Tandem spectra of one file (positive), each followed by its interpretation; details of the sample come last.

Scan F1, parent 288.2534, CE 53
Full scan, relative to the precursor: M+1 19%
- strong [over 10%]: 288.253 [C16H34NO3+ precursor], 227.200 [C14H27O2+ (loss of C2H7NO)], 106.086 [C4H12NO2+], 88.076 [C4H10NO+], 70.065 [C4H8N+]
- weak [up to 10%]: 270.242 [C16H32NO2+ (loss of H2O)], 228.202, 226.181, 109.101 [C8H13+], 107.090, 95.085 [C7H11+], 92.061, 81.070 [C6H9+], 70.062, 67.054 [C5H7+], 64.927, 62.929, 57.070 [C4H9+]
What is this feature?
Putatively Lauryl diethanolamide (C16H33NO3, [M+H]+): CCCCCCCCCCCC(=O)N(CCO)CCO Chain isomers are possible. Class: Lipids and lipid-like molecules / Fatty Acyls. tR 28.7 min.

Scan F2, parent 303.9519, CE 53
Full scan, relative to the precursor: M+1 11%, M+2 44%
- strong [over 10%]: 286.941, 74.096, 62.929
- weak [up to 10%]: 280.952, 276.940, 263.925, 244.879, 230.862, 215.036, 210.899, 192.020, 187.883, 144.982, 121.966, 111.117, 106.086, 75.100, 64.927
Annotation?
Unknown. tR 28.7 min.

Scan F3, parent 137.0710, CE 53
- strong [over 10%]: 137.071 [C7H9N2O+ precursor], 94.065 [C6H8N+ (loss of HNCO)]
- weak [up to 10%]: 119.035, 110.060 [C6H8NO+ (loss of HCN)], 109.011, 96.044 [C5H6NO+ (loss of C2H3N)], 95.069, 95.061, 93.057, 92.049 [C6H6N+ (loss of CH3NO)], 92.024, 91.054, 80.049 [C5H6N+ (loss of C2H3NO)], 79.042, 78.034 [C5H4N+ (loss of C2H5NO)], 67.055 [C5H7+ (loss of C2H2N2O)], 65.039 [C5H5+ (loss of C2H4N2O)], 53.039 [C4H5+ (loss of C3H4N2O)]
Which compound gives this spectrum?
[M]+, C7H9N2O, C[n+]1cccc(C(N)=O)c1, 1-Methylnicotinamide [level 2]. Class: Organoheterocyclic compounds > Pyridines and derivatives. tR 28.2 min.

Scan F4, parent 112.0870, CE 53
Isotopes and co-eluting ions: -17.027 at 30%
- strong [over 10%]: 95.060 [C5H7N2+ (loss of NH3)]
- weak [up to 10%]: 112.087 [C5H10N3+ precursor], 96.081, 96.064, 70.065 [C4H8N+ (loss of CH2N2)], 68.050 [C4H6N+ (loss of CH4N2)]
What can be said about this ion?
The ion is C5H10N3+. (p = 1.00). tR 28.4 min.

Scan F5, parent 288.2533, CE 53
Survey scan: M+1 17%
- strong [over 10%]: 288.253 [C16H34NO3+ precursor], 227.201 [C14H27O2+ (loss of C2H7NO)], 106.086 [C4H12NO2+], 88.076 [C4H10NO+], 70.065 [C4H8N+]
- weak [up to 10%]: 271.116, 270.243 [C16H32NO2+ (loss of H2O)], 228.204, 226.143, 107.090, 95.086 [C7H11+], 92.059, 81.070 [C6H9+], 71.085 [C5H11+], 67.054 [C5H7+], 62.929, 60.081, 57.070 [C4H9+]
Annotation?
Putatively Lauryl diethanolamide (C16H33NO3, [M+H]+): CCCCCCCCCCCC(=O)N(CCO)CCO Chain isomers are possible. (Fatty Acyls). tR 29.0 min.

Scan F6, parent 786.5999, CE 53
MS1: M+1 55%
- strong [over 10%]: 184.073 [C5H15NO4P+], 125.000 [C2H6O4P+], 98.984 [H4O4P+], 86.096 [C5H12N+], 71.073
- weak [up to 10%]: 786.602 [C44H85NO8P+ precursor], 539.463, 517.265, 252.296, 241.264, 212.097, 185.077, 92.056, 60.081 [C3H10N+], 56.050
What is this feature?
PC 36:2, C44H84NO8P, [M+H]+; phosphatidylcholine by its class-specific fragments. tR 28.3 min.

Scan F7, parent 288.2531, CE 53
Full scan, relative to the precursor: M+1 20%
- strong [over 10%]: 288.254 [C16H34NO3+ precursor], 227.200 [C14H27O2+ (loss of C2H7NO)], 106.086 [C4H12NO2+], 88.076 [C4H10NO+], 70.065 [C4H8N+]
- weak [up to 10%]: 228.204, 226.180, 226.143, 107.090, 98.096, 95.086 [C7H11+], 92.061, 92.056, 89.079, 67.054 [C5H7+], 64.927, 62.929, 57.070 [C4H9+]
What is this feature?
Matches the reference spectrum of Lauryl diethanolamide. Formula C16H33NO3, ion [M+H]+, structure CCCCCCCCCCCC(=O)N(CCO)CCO. Chain, branch and double-bond positions are not determined. Compound class: Lipids and lipid-like molecules > Fatty Acyls. tR 28.5 min.

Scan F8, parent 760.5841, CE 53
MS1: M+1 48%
- strong [over 10%]: 184.073 [C5H15NO4P+], 125.000 [C2H6O4P+], 98.984 [H4O4P+], 86.096 [C5H12N+], 71.073
- weak [up to 10%]: 760.578 [C42H83NO8P+ precursor], 742.543, 679.430, 675.286, 481.073, 185.077, 143.164, 104.107, 60.081, 58.065, 56.050
Best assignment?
PC 34:1, C42H82NO8P, [M+H]+; phosphatidylcholine by its class-specific fragments. Only the total of carbons and double bonds is known. tR 28.4 min.

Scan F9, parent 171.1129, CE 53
- strong [over 10%]: 171.113 [C8H15N2O2+ precursor], 125.107 [C7H13N2+ (loss of CH2O2)]
- weak [up to 10%]: 154.087 [C8H12NO2+ (loss of NH3)], 148.977, 142.086 [C7H12NO2+ (loss of CH3N)], 126.111, 126.091 [C7H12NO+ (loss of CH3NO)], 114.091 [C6H12NO+ (loss of C2H3NO)], 109.101, 108.081 [C7H10N+ (loss of CH5NO2)], 100.112 [C6H14N+ (loss of C2HNO2)], 89.071 [C3H9N2O+ (loss of C5H6O)], 84.081 [C5H10N+ (loss of C3H5NO2)], 72.044 [C3H6NO+ (loss of C5H9NO)], 67.054 [C5H7+], 62.929, 57.057, 55.054 [C4H7+]
Identity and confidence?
The ion is C8H15N2O2+. Class: Carboxylic acids and derivatives. (p = 1.00). tR 28.6 min.

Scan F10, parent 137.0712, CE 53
- strong [over 10%]: 137.071 [C7H9N2O+ precursor], 94.065 [C6H8N+ (loss of HNCO)]
- weak [up to 10%]: 133.076, 120.982, 119.035, 110.060 [C6H8NO+ (loss of HCN)], 96.045 [C5H6NO+ (loss of C2H3N)], 95.069, 93.058 [C6H7N+•], 92.058, 92.050 [C6H6N+ (loss of CH3NO)], 91.054, 80.049 [C5H6N+ (loss of C2H3NO)], 79.042, 78.034 [C5H4N+ (loss of C2H5NO)], 67.054 [C5H7+ (loss of C2H2N2O)], 65.039 [C5H5+ (loss of C2H4N2O)], 53.039 [C4H5+ (loss of C3H4N2O)]
Annotation?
[M]+ of 1-Methylnicotinamide (C7H9N2O); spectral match. C[n+]1cccc(C(N)=O)c1 Isomers are not excluded. Belongs to Pyridines and derivatives. tR 28.6 min.

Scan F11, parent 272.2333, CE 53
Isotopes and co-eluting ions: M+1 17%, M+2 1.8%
- strong [over 10%]: 228.179, 227.175 [C12H23N2O2+ (loss of C2H7N)], 209.165 [C12H21N2O+ (loss of C2H9NO)], 100.112 [C6H14N+]
- weak [up to 10%]: 237.946, 228.865, 210.168, 101.115, 83.086, 62.929, 55.054
Which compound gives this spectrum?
C14H30N3O2+ fits the precursor and fragments; [M+H]+ of C14H29N3O2. Structure not assigned. tR 29.2 min.

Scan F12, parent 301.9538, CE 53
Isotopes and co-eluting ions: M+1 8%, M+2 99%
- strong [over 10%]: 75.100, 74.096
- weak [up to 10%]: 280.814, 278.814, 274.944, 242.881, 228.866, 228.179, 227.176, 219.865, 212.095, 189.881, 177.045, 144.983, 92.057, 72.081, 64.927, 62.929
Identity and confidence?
Not annotated. tR 28.4 min.

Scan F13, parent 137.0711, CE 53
- strong [over 10%]: 137.071 [C7H9N2O+ precursor], 94.065 [C6H8N+ (loss of HNCO)]
- weak [up to 10%]: 125.047, 110.060 [C6H8NO+ (loss of HCN)], 96.045 [C5H6NO+ (loss of C2H3N)], 95.069, 93.057 [C6H7N+•], 92.049 [C6H6N+ (loss of CH3NO)], 91.054, 80.049 [C5H6N+ (loss of C2H3NO)], 79.956, 79.042, 78.034 [C5H4N+ (loss of C2H5NO)], 67.054 [C5H7+ (loss of C2H2N2O)], 65.039 [C5H5+ (loss of C2H4N2O)], 62.929, 53.039 [C4H5+ (loss of C3H4N2O)]
Annotation?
Level 2: 1-Methylnicotinamide | C7H9N2O | [M]+ | C[n+]1cccc(C(N)=O)c1. (Pyridines and derivatives). tR 29.0 min.

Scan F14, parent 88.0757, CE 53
- strong [over 10%]: 88.076 [C4H10NO+ precursor], 72.044 [C3H6NO+ (loss of CH4)], 70.065 [C4H8N+ (loss of H2O)]
- weak [up to 10%]: 72.081, 71.069, 71.049 [C4H7O+ (loss of NH3)], 70.029, 69.933, 60.044, 55.055, 53.039, 53.003
What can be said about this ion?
The ion is C4H10NO+. (p = 0.96). tR 28.5 min.

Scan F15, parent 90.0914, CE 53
- strong [over 10%]: 90.091 [C4H12NO+ precursor], 72.081 [C4H10N+ (loss of H2O)], 72.045
- weak [up to 10%]: 77.942, 73.084, 73.065, 71.068, 70.065, 62.929, 57.058, 56.050, 55.054 [C4H7+ (loss of H2O + NH3)]
What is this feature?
The ion is C4H12NO+. (p = 1.00). tR 29.2 min.

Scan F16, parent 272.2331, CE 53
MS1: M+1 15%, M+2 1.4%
- strong [over 10%]: 228.178, 227.175 [C12H23N2O2+ (loss of C2H7N)], 209.165 [C12H21N2O+ (loss of C2H9NO)], 100.112 [C6H14N+]
- weak [up to 10%]: 210.168, 101.115, 83.086, 62.929, 55.054
Best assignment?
Level 4: C14H29N3O2 | [M+H]+. tR 28.4 min.

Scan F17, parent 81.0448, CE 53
- strong [over 10%]: 81.045 [C4H5N2+ precursor], 62.929, 54.034 [C3H4N+ (loss of HCN)]
- weak [up to 10%]: 64.927, 53.998, 52.928
Annotation?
The ion is C4H5N2+. (p = 1.00). tR 28.7 min.
Candidates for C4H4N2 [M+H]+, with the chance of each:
  Pyrimidine, c1cncnc1 (11%)
  Pyridazine, c1ccnnc1 (8%)
  Pyrazine, c1cnccn1 (7%)
  other (74%)

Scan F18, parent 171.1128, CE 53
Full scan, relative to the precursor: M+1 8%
- strong [over 10%]: 171.113 [C8H15N2O2+ precursor], 125.107 [C7H13N2+ (loss of CH2O2)]
- weak [up to 10%]: 154.086 [C8H12NO2+ (loss of NH3)], 148.977, 142.087 [C7H12NO2+ (loss of CH3N)], 126.111, 126.092 [C7H12NO+ (loss of CH3NO)], 114.091 [C6H12NO+ (loss of C2H3NO)], 109.101, 108.081 [C7H10N+ (loss of CH5NO2)], 100.112 [C6H14N+ (loss of C2HNO2)], 89.071 [C3H9N2O+ (loss of C5H6O)], 84.081 [C5H10N+ (loss of C3H5NO2)], 72.044 [C3H6NO+ (loss of C5H9NO)], 67.054 [C5H7+], 62.929, 58.065 [C3H8N+], 57.058
Which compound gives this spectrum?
The ion is C8H15N2O2+. Class: Carboxylic acids and derivatives. (p = 0.99). tR 28.2 min.

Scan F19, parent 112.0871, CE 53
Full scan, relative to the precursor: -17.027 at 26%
- strong [over 10%]: 95.061 [C5H7N2+ (loss of NH3)]
- weak [up to 10%]: 112.087 [C5H10N3+ precursor], 96.081, 96.064, 83.060, 70.065 [C4H8N+ (loss of CH2N2)], 68.050 [C4H6N+ (loss of CH4N2)], 54.034
Identity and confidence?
The ion is C5H10N3+. (p = 1.00). tR 28.8 min.

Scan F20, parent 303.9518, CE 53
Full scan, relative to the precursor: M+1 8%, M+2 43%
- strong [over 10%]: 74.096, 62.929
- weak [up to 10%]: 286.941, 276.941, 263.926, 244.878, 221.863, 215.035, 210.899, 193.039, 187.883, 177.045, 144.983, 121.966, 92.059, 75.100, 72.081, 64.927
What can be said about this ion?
Unknown. tR 29.2 min.

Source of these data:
Acquired on: Thermo Q Exactive Orbitrap
Sample: run type: pooled QC; method: MS/MS positive mode; chromatography: HILIC; SeQuant ZIC-pHILIC (150 x 4.2 mm, 5 um); material: Cultured cells
Dataset: Chemoresistant Cancer Cell Lines are Characterized by Migratory, Amino Acid Metabolism, Protein Catabolism and IFN1 Signalling Perturbations
